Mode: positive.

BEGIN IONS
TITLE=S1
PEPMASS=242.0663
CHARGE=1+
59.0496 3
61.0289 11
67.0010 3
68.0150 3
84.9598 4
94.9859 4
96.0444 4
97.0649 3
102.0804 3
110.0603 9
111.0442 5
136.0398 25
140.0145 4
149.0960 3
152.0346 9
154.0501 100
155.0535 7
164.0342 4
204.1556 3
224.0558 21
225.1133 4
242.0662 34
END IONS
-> C10H12NO6+; most likely C10H11NO6 as [M+H]+. No structure assigned. Class: Benzene and substituted derivatives. (p = 0.97). Retention 0.8 min.
Peaks:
61.0289: C2H5O2+
96.0444: C5H6NO+
110.0603: C6H8NO+
111.0442: C6H7O2+
136.0398: C7H6NO2+
152.0346: C7H6NO3+
154.0501: C7H8NO3+
164.0342: C8H6NO3+
224.0558: C10H10NO5+
242.0662: C10H12NO6+ (precursor)

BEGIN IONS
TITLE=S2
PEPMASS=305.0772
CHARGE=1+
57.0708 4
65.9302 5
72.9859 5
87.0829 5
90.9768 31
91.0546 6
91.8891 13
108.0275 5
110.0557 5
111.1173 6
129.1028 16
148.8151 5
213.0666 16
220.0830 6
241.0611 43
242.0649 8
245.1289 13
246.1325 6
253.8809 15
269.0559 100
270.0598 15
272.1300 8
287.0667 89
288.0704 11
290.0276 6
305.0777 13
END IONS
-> C14H13N2O6+; most likely C14H12N2O6 as [M+H]+. No structure assigned. (p = 0.96). Retention 0.9 min.
Peaks:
91.0546: C7H7+
213.0666: C12H9N2O2+
241.0611: C13H9N2O3+
269.0559: C14H9N2O4+
287.0667: C14H11N2O5+
305.0777: C14H13N2O6+ (precursor)
Chance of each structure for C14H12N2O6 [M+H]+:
O=C(O)C1Cc2cc3c(cc2NC1=O)NC(=O)C(C(=O)O)C3, p=0.10
something else, p=0.90

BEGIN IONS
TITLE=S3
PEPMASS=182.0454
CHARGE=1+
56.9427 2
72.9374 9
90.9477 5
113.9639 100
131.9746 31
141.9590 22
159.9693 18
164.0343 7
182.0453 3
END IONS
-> No confident match or formula. Retention 1.4 min.

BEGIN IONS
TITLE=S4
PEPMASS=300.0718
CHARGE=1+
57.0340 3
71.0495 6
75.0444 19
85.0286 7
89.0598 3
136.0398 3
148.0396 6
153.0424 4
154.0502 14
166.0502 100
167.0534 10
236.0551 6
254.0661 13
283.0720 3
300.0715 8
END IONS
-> C12H14NO8+; most likely C12H13NO8 as [M+H]+. No structure assigned. (p = 0.98). Retention 1.2 min.
Peaks:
71.0495: C4H7O+
75.0444: C3H7O2+
85.0286: C4H5O2+
148.0396: C8H6NO2+
154.0502: C7H8NO3+
166.0502: C8H8NO3+
236.0551: C11H10NO5+
254.0661: C11H12NO6+
300.0715: C12H14NO8+ (precursor)

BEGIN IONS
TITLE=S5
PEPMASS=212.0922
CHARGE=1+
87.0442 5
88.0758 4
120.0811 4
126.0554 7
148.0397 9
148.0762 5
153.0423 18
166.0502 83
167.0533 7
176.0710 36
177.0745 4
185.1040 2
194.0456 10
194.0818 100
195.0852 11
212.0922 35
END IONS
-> Level 3: related to the [M+H]+ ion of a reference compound, O=C(O)c1ccc(O)c(NCC(O)CO)c1, with -O (-15.9949 Da). That gives C10H13NO4 ([M+H]+). Most simply one oxygen fewer (a deoxy form), position undetermined. Treat the relationship as a lead only. Retention 0.5 min.
Peaks:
148.0397: C8H6NO2+
148.0762: C9H10NO+
153.0423: C7H7NO3+•
166.0502: C8H8NO3+
176.0710: C10H10NO2+
194.0818: C10H12NO3+
212.0922: C10H14NO4+ (precursor)

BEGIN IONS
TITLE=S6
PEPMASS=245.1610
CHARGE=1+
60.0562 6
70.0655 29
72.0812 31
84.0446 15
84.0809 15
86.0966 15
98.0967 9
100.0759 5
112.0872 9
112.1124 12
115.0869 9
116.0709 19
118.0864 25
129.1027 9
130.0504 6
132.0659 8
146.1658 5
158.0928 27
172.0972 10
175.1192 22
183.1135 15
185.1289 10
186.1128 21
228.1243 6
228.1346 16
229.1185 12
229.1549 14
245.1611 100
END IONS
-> C10H21N4O3+; most likely C10H20N4O3 as [M+H]+. No structure assigned. Class: Carboxylic acids and derivatives. (p = 0.86). Retention 0.4 min.
Peaks:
70.0655: C4H8N+
72.0812: C4H10N+
84.0446: C4H6NO+
84.0809: C5H10N+
86.0966: C5H12N+
98.0967: C6H12N+
100.0759: C5H10NO+
112.0872: C5H10N3+
112.1124: C7H14N+
115.0869: C5H11N2O+
116.0709: C5H10NO2+
118.0864: C5H12NO2+
129.1027: C6H13N2O+
130.0504: C5H8NO3+
132.0659: C5H10NO3+
146.1658: C7H20N3+
158.0928: C6H12N3O2+
172.0972: C8H14NO3+
175.1192: C6H15N4O2+
183.1135: C9H15N2O2+
185.1289: C9H17N2O2+
186.1128: C9H16NO3+
228.1346: C10H18N3O3+
245.1611: C10H21N4O3+ (precursor)
Chance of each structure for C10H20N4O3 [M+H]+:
C4:0 N-Acyl Arginine, CCCC(=O)NC(CCCNC(=N)N)C(=O)O (in silico), p=0.07
CC(C)C(=O)NC(CCCNC(=N)N)C(=O)O (in silico), p=0.04
something else, p=0.89

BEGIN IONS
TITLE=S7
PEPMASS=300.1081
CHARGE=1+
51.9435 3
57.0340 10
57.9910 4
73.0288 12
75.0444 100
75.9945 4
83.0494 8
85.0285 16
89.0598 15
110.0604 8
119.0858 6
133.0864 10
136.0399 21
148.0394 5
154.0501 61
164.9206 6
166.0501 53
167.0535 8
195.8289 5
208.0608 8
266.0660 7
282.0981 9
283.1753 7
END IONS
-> C13H18NO7+; most likely C13H17NO7 as [M+H]+. No structure assigned. (p = 0.96). Retention 1.1 min.
Peaks:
57.0340: C3H5O+
73.0288: C3H5O2+
75.0444: C3H7O2+
83.0494: C5H7O+
85.0285: C4H5O2+
89.0598: C4H9O2+
110.0604: C6H8NO+
119.0858: C9H11+
133.0864: C6H13O3+
136.0399: C7H6NO2+
148.0394: C8H6NO2+
154.0501: C7H8NO3+
166.0501: C8H8NO3+
208.0608: C10H10NO4+
266.0660: C12H12NO6+
282.0981: C13H16NO6+

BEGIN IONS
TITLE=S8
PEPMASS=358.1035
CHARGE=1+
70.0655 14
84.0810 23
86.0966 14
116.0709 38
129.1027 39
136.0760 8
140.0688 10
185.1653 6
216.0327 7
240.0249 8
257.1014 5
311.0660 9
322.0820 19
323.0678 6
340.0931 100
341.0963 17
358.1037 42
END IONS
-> C17H16N3O6+ fits the precursor and fragments; [M+H]+ of C17H15N3O6. Structure not assigned. Retention 0.6 min.
Peaks:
70.0655: C4H8N+
84.0810: C5H10N+
116.0709: C5H10NO2+
136.0760: C8H10NO+
240.0249: C8H6N3O6+
311.0660: C16H11N2O5+
322.0820: C17H12N3O4+
323.0678: C17H11N2O5+
340.0931: C17H14N3O5+
358.1037: C17H16N3O6+ (precursor)

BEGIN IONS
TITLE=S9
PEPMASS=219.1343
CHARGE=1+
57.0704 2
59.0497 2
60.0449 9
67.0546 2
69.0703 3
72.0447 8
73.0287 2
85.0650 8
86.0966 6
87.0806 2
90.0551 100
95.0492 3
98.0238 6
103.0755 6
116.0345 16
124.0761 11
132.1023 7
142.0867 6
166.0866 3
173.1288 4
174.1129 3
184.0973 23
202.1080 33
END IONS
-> C9H19N2O4+; most likely C9H18N2O4 as [M+H]+. No structure assigned. (p = 0.96). Retention 0.6 min.
Peaks:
60.0449: C2H6NO+
72.0447: C3H6NO+
85.0650: C5H9O+
86.0966: C5H12N+
90.0551: C3H8NO2+
98.0238: C4H4NO2+
103.0755: C5H11O2+
116.0345: C4H6NO3+
124.0761: C7H10NO+
132.1023: C6H14NO2+
142.0867: C7H12NO2+
184.0973: C9H14NO3+
202.1080: C9H16NO4+
Chance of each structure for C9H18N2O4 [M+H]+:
Pantothenamide, CC(C)(CO)C(O)C(=O)NCCC(N)=O, p=0.47
CC(C)(CN)C(O)C(=O)NCCC(=O)O, p=0.04
something else, p=0.49

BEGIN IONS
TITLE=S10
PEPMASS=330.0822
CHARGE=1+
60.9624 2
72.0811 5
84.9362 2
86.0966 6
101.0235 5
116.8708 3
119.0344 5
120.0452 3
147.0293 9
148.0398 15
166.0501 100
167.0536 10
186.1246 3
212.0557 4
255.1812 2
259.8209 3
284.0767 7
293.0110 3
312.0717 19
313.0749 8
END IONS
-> Composition C13H16NO9+; not identified further. (p = 0.99). Retention 0.8 min.
Peaks:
72.0811: C4H10N+
86.0966: C5H12N+
101.0235: C4H5O3+
119.0344: C4H7O4+
147.0293: C5H7O5+
148.0398: C8H6NO2+
166.0501: C8H8NO3+
212.0557: C9H10NO5+
284.0767: C12H14NO7+
312.0717: C13H14NO8+

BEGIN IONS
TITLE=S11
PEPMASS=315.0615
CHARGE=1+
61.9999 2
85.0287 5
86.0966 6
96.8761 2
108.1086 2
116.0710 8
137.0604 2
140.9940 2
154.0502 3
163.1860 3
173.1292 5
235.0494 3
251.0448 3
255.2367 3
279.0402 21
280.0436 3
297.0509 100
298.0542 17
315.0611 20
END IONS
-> C15H11N2O6+; most likely C15H10N2O6 as [M+H]+. No structure assigned. (p = 0.94). Retention 1.6 min.
Peaks:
85.0287: C4H5O2+
297.0509: C15H9N2O5+
315.0611: C15H11N2O6+ (precursor)

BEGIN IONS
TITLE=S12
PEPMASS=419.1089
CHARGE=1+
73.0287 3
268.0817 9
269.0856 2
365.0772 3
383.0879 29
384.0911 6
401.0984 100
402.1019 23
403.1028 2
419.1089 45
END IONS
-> Tentative composition C19H19N2O9+. (p = 0.67). Retention 0.5 min.
Peaks:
268.0817: C12H14NO6+
383.0879: C19H15N2O7+
401.0984: C19H17N2O8+
419.1089: C19H19N2O9+ (precursor)

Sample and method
Species: Homo sapiens
Instrument: Q Exactive
Preparation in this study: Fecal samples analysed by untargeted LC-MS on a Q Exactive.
Clinical group: inflammatory bowel disease
Material: feces
Dataset: IBD Stool Samples Metabolomics
Repository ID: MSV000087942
